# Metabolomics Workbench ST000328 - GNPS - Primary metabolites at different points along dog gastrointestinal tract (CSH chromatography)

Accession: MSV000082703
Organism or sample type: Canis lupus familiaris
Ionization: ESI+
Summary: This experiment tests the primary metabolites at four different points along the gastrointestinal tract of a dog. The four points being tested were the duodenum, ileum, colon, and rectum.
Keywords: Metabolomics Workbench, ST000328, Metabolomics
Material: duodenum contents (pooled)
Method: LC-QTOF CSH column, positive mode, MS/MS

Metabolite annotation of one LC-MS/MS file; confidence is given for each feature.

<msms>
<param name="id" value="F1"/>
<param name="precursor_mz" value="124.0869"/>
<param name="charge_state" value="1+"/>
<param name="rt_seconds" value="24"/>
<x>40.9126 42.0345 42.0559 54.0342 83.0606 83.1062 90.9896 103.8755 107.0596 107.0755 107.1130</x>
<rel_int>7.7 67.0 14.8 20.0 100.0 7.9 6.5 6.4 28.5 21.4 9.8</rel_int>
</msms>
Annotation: The ion is C6H10N3+. Estimated probability 1.00.
Annotated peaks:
  107.0596 C6H7N2+ (NH3 lost)
  83.0606 C4H7N2+ (C2H3N lost)
  54.0342 C3H4N+ (C3H6N2 lost)
  42.0345 C2H4N+ (C4H6N2 lost)

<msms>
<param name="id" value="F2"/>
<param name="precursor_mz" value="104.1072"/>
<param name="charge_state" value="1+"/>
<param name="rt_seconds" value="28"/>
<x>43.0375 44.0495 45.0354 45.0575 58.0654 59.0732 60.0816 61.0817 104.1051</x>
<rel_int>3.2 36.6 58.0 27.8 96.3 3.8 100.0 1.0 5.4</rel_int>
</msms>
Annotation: Choline, C5H14NO, [M]+, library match (level 2). SMILES C[N+](C)(C)CCO.
Annotated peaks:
  60.0816 C3H10N+ protonated trimethylamine
  58.0654 C3H8N+ dimethyliminium
  44.0495 C2H6N+ (C3H8O lost)

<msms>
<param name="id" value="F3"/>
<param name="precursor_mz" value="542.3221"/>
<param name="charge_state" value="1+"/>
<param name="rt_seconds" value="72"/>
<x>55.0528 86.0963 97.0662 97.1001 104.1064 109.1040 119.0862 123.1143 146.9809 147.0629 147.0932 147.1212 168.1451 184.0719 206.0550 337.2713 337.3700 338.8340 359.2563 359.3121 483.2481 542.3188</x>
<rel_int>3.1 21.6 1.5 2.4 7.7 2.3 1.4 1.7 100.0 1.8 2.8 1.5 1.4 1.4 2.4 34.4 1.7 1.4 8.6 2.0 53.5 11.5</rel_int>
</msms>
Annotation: Likely formula C26H50NO7P ([M+Na]+, ion C26H50NNaO7P+). Likely class: Glycerophospholipids. Estimated probability 0.97.
Annotated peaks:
  542.3188 C26H50NNaO7P+ precursor
  483.2481 C23H41NaO7P+ (C3H9N lost)
  337.2713 C19H38NaO3+
  146.9809 C2H5NaO4P+
  104.1064 C5H14NO+
  86.0963 C5H12N+

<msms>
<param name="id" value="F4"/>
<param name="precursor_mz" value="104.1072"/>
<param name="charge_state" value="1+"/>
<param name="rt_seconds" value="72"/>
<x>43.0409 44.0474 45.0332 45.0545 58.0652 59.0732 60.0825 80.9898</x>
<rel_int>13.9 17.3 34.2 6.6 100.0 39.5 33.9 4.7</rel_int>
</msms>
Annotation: C5H14NO, seen as [M]+. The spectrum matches Choline, C[N+](C)(C)CCO (MSI level 2).
Annotated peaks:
  58.0652 C3H8N+ dimethyliminium
  45.0332 C2H5O+ (C3H9N lost)

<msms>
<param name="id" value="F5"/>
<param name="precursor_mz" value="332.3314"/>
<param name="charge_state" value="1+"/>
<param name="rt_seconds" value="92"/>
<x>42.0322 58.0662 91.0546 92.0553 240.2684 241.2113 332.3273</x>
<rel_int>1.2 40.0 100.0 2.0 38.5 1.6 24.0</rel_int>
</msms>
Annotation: [M]+ of C23H42N: Benzyl-dimethyl-tetradecylammonium, CCCCCCCCCCCCCC[N+](C)(C)Cc1ccccc1, or an isomer much like it. Estimated probability 0.97.
Structure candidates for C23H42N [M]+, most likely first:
  0.97 Benzyl-dimethyl-tetradecylammonium, CCCCCCCCCCCCCC[N+](C)(C)Cc1ccccc1
  0.03 not listed
Annotated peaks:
  332.3273 C23H42N+ precursor
  240.2684 C16H34N+ (C7H8 lost)
  91.0546 C7H7+
  58.0662 C3H8N+

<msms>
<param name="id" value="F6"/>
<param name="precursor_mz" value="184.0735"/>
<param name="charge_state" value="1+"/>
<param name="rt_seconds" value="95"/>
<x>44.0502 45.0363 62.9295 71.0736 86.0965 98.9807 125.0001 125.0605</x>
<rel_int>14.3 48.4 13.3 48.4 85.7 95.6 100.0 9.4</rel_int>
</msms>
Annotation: [M+H]+ of Phosphocholine (C5H14NO4P); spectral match. [O-]P(=O)(O)OCC[N+](C)(C)C.
Annotated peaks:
  125.0001 C2H6O4P+ (C3H9N lost)
  86.0965 C5H12N+ (H3PO4 lost)

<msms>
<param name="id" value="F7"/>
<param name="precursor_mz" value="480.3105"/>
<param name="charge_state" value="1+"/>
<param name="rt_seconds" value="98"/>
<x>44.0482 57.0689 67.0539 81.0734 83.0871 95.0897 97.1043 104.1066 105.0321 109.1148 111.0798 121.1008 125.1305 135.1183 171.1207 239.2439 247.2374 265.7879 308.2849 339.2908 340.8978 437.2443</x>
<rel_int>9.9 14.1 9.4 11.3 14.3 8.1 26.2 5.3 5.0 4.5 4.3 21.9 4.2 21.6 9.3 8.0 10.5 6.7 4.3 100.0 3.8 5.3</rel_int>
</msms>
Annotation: Lipid: LPE 18:1 (C23H46NO7P, [M+H]+). Double-bond position and branching are not determined.
Annotated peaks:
  339.2908 C21H39O3+
  121.1008 C9H13+
  111.0798 C7H11O+
  67.0539 C5H7+

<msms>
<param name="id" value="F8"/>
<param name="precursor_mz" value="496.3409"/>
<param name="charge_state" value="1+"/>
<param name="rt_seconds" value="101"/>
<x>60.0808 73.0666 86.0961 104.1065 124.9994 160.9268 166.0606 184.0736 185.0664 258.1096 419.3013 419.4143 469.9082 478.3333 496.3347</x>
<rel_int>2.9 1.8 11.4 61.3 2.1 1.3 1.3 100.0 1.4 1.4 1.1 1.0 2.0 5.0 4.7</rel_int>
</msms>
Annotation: Lipid: LPC 16:0 (C24H50NO7P, [M+H]+).
Annotated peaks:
  496.3347 C24H51NO7P+ precursor
  184.0736 C5H15NO4P+
  104.1065 C5H14NO+
  86.0961 C5H12N+

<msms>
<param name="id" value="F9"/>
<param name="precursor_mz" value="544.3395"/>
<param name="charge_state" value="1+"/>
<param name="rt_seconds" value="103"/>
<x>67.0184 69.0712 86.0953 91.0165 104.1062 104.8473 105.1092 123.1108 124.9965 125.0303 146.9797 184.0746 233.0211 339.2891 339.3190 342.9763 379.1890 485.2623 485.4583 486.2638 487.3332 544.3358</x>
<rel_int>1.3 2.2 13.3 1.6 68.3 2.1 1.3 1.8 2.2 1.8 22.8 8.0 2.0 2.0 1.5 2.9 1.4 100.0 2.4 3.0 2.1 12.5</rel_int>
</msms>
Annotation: LPC 18:1, C26H52NO7P, [M+Na]+ (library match). The chain is known only by its carbons and double bonds.
Annotated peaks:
  544.3358 C26H52NNaO7P+ precursor
  485.2623 C23H43NaO7P+ (C3H9N lost)
  104.1062 C5H14NO+

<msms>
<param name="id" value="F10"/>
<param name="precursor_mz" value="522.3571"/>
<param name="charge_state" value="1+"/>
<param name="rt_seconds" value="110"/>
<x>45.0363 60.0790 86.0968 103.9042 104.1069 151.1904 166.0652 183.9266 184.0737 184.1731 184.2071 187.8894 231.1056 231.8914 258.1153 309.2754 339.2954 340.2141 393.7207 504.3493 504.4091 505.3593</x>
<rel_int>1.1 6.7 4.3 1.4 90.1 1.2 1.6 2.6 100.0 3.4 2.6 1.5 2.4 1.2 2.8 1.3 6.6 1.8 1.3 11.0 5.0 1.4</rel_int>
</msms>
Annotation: Fragments are those of a lysophosphatidylcholine. Mass fits LPC 18:1, C26H52NO7P, as [M+H]+. Double-bond position and branching are not determined.
Annotated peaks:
  184.0737 C5H15NO4P+
  104.1069 C5H14NO+
  86.0968 C5H12N+

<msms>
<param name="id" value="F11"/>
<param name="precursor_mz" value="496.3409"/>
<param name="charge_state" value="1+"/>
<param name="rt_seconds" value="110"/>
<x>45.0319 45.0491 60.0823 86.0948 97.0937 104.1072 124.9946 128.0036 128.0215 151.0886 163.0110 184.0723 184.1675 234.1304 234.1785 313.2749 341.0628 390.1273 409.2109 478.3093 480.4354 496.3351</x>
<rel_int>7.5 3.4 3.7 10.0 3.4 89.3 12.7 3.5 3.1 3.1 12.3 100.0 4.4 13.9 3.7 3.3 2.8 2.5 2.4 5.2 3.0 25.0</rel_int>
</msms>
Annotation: LPC 16:0, C24H50NO7P, [M+H]+; lysophosphatidylcholine by its class-specific fragments.
Annotated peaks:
  496.3351 C24H51NO7P+ precursor
  184.0723 C5H15NO4P+
  104.1072 C5H14NO+

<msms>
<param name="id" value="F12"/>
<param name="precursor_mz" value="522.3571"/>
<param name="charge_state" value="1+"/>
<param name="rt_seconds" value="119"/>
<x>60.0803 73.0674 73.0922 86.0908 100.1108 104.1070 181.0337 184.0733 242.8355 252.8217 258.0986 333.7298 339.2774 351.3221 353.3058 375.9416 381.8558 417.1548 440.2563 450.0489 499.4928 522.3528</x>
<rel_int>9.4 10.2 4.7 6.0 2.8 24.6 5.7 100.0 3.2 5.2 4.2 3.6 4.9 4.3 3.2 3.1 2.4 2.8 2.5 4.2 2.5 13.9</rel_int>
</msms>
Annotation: Fragments are those of a lysophosphatidylcholine. Mass fits LPC 18:1, C26H52NO7P, as [M+H]+. Double-bond position and branching are not determined.
Annotated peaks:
  522.3528 C26H53NO7P+ precursor
  184.0733 C5H15NO4P+
  104.1070 C5H14NO+
  60.0803 C3H10N+

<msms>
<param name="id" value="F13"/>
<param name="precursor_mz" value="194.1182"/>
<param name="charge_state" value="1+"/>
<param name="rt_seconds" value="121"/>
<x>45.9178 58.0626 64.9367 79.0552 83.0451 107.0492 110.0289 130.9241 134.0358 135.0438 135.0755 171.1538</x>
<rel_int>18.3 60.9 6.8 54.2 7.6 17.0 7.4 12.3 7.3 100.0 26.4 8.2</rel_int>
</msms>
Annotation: The ion is C11H16NO2+. Estimated probability 0.99.
Annotated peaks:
  135.0438 C8H7O2+ (C3H9N lost)
  107.0492 C7H7O+ (C4H9NO lost)
  79.0552 C6H7+

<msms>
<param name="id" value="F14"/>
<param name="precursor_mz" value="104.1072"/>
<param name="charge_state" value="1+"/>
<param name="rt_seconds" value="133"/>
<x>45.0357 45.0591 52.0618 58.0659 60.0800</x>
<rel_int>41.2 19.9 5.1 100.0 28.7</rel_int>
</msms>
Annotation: The ion is C5H14NO+. Likely class: Organonitrogen compounds. May be an in-source fragment. Estimated probability 1.00.
Annotated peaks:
  60.0800 C3H10N+ (C2H4O lost)
  58.0659 C3H8N+ (C2H6O lost)

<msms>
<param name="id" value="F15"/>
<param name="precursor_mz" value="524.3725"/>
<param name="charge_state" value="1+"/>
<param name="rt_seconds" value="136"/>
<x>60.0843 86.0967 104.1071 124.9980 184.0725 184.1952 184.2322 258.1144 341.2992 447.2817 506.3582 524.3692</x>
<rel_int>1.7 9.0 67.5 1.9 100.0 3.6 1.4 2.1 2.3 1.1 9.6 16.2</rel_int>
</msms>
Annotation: lysophosphatidylcholine; LPC 18:0; C26H54NO7P; [M+H]+. The spectrum gives chain length, not branching or attachment site.
Annotated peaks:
  524.3692 C26H55NO7P+ precursor
  506.3582 C26H53NO6P+ (H2O lost)
  184.0725 C5H15NO4P+
  104.1071 C5H14NO+
  86.0967 C5H12N+

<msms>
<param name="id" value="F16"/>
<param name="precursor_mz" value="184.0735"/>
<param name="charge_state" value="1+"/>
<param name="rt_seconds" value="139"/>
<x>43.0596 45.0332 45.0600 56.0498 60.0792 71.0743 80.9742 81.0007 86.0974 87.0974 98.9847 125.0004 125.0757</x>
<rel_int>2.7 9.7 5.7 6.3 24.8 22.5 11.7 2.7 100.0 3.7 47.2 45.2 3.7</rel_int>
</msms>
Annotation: [M]+ of Phosphocholine (C5H15NO4P); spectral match. C[N+](C)(C)CCOP(=O)(O)O May be an in-source fragment of F15.
Annotated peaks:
  125.0004 C2H6O4P+ (C3H9N lost)
  98.9847 H4O4P+ (C5H11N lost)
  86.0974 C5H12N+ (H3PO4 lost)
  80.9742 H2O3P+
  56.0498 C3H6N+
  45.0332 C2H5O+

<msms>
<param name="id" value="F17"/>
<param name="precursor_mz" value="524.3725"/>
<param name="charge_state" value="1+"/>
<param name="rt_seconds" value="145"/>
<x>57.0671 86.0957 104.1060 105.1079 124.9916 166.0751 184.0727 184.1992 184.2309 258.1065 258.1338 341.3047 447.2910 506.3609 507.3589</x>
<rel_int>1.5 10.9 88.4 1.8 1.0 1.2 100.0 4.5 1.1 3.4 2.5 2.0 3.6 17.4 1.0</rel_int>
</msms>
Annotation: LPC 18:0, C26H54NO7P, [M+H]+; lysophosphatidylcholine by its class-specific fragments. Branching and the place of the chain on the backbone are not determined.
Annotated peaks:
  506.3609 C26H53NO6P+ (H2O lost)
  184.0727 C5H15NO4P+
  104.1060 C5H14NO+
  86.0957 C5H12N+

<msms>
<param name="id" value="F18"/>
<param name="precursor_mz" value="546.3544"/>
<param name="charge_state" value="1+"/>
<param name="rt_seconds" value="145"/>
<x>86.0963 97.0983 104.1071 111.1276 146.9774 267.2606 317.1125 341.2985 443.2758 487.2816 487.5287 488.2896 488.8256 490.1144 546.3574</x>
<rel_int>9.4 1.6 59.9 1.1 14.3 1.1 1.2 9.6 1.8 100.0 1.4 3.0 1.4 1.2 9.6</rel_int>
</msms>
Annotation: C26H54NO7P, seen as [M+Na]+: LPC 18:0. The spectrum gives chain length, not branching or attachment site.
Annotated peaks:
  546.3574 C26H54NNaO7P+ precursor
  487.2816 C23H45NaO7P+ (C3H9N lost)
  104.1071 C5H14NO+
  86.0963 C5H12N+

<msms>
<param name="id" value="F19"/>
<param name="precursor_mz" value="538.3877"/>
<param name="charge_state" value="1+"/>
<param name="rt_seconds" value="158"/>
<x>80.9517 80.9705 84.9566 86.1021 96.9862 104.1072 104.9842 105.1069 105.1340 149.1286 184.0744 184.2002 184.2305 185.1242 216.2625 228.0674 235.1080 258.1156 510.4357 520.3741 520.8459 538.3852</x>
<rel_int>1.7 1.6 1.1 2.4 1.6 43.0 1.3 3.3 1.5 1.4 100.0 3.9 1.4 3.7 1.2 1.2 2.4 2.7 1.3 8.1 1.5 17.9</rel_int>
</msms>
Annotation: LPC 19:0, C27H56NO7P, [M+H]+; lysophosphatidylcholine by its class-specific fragments.
Annotated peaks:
  538.3852 C27H57NO7P+ precursor
  520.3741 C27H55NO6P+ (H2O lost)
  184.0744 C5H15NO4P+
  104.1072 C5H14NO+

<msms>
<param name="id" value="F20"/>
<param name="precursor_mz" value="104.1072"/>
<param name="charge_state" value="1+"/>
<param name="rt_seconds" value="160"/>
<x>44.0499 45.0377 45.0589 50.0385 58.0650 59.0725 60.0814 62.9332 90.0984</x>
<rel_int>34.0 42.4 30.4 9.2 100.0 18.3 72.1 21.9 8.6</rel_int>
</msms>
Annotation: [M]+, C5H14NO, C[N+](C)(C)CCO, Choline [level 2] Co-elutes with F19, which gives this ion as a fragment: possibly formed in the source.
Annotated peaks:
  60.0814 C3H10N+ protonated trimethylamine
  58.0650 C3H8N+ dimethyliminium
  44.0499 C2H6N+ (C3H8O lost)

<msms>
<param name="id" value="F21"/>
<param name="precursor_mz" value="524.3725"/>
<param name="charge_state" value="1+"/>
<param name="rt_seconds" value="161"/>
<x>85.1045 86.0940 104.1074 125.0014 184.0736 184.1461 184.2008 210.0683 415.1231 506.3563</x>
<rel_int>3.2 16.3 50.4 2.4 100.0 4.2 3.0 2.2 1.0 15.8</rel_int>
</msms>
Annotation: [M+H]+ of LPC 18:0, C26H54NO7P (rule-based lipid annotation). Branching and the place of the chain on the backbone are not determined.
Annotated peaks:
  184.0736 C5H15NO4P+
  104.1074 C5H14NO+

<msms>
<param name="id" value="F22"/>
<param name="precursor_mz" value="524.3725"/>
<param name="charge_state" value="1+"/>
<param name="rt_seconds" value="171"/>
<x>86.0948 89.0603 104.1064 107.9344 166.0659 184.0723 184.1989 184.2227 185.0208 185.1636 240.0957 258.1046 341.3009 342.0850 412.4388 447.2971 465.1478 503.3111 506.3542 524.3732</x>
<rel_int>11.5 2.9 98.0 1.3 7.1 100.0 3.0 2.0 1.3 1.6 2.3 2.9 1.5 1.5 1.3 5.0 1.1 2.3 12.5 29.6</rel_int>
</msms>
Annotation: LPC 18:0, C26H54NO7P, [M+H]+; lysophosphatidylcholine by its class-specific fragments.
Annotated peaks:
  524.3732 C26H55NO7P+ precursor
  184.0723 C5H15NO4P+
  166.0659 C12H8N+
  104.1064 C5H14NO+

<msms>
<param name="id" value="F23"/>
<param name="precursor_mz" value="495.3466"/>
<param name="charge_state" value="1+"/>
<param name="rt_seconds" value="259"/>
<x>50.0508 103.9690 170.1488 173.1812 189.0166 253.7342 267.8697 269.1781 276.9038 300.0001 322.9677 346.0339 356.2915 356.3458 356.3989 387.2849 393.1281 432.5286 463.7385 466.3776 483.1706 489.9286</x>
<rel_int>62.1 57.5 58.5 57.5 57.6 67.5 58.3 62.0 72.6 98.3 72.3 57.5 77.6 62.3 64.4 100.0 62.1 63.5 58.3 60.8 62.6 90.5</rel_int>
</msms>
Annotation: No annotation.

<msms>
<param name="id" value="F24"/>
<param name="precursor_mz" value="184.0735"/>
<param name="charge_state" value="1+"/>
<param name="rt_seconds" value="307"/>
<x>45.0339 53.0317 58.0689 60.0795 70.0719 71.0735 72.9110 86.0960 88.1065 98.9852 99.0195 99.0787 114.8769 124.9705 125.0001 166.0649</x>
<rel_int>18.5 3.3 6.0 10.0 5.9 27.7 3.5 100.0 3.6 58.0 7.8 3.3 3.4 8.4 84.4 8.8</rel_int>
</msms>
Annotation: The ion is C5H15NO4P+. Estimated probability 1.00.
Annotated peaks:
  125.0001 C2H6O4P+ (C3H9N lost)
  98.9852 H4O4P+ (C5H11N lost)
  86.0960 C5H12N+ (H3PO4 lost)
  45.0339 C2H5O+

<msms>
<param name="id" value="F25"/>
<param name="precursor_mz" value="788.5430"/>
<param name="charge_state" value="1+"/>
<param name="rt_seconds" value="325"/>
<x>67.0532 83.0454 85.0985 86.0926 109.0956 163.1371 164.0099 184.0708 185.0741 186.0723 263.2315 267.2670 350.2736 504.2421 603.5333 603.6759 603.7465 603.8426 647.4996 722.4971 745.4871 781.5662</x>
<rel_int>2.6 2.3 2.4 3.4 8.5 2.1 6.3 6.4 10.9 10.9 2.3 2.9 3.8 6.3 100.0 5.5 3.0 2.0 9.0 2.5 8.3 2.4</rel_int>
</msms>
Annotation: [M+H]+ of PS 36:2, C42H78NO10P (rule-based lipid annotation). Only the total of carbons and double bonds is known.
Annotated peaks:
  647.4996 C36H72O7P+
  603.5333 C39H71O4+
  164.0099 C4H7NO4P+
